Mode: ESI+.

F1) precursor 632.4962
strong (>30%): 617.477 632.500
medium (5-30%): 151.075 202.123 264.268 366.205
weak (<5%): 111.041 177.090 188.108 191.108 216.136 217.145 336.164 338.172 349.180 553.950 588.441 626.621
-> Unassigned. Retention 764 s.

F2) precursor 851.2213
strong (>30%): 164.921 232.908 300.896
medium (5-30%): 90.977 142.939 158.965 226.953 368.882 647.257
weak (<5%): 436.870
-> No confident match or formula. Retention 768 s.

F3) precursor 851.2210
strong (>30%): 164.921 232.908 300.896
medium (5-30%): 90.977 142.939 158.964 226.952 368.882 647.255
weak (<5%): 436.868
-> Unassigned. Retention 779 s.

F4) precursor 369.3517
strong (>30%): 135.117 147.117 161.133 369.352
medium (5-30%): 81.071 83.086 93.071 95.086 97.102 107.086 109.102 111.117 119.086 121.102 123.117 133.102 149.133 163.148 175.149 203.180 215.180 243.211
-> The ion is C27H45+. Likely class: Steroids and steroid derivatives. Retention 766 s.
Fragment ions: 81.071 C6H9+; 83.086 C6H11+; 93.071 C7H9+; 95.086 C7H11+; 97.102 C7H13+; 107.086 C8H11+; 109.102 C8H13+; 111.117 C8H15+; 119.086 C9H11+; 121.102 C9H13+; 123.117 C9H15+; 133.102 C10H13+; 135.117 C10H15+; 147.117 C11H15+; 149.133 C11H17+; 161.133 C12H17+; 163.148 C12H19+; 175.149 C13H19+ (C14H26 lost); 203.180 C15H23+ (C12H22 lost); 215.180 C16H23+ (C11H22 lost); 243.211 C18H27+ (C9H18 lost); 369.352 precursor

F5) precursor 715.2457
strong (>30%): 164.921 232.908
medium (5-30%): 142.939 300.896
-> Not annotated. Retention 772 s.

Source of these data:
Sample origin: Mus musculus
Mass spectrometer: Q Exactive
Study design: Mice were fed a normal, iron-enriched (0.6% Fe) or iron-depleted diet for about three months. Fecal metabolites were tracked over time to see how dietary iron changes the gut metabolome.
This injection: time: day 96; health: healthy; method: C18 reverse phase, positive ESI, Q Exactive; material: feces; extract: methanol-water (4:1); treatment: iron-deficient diet
Data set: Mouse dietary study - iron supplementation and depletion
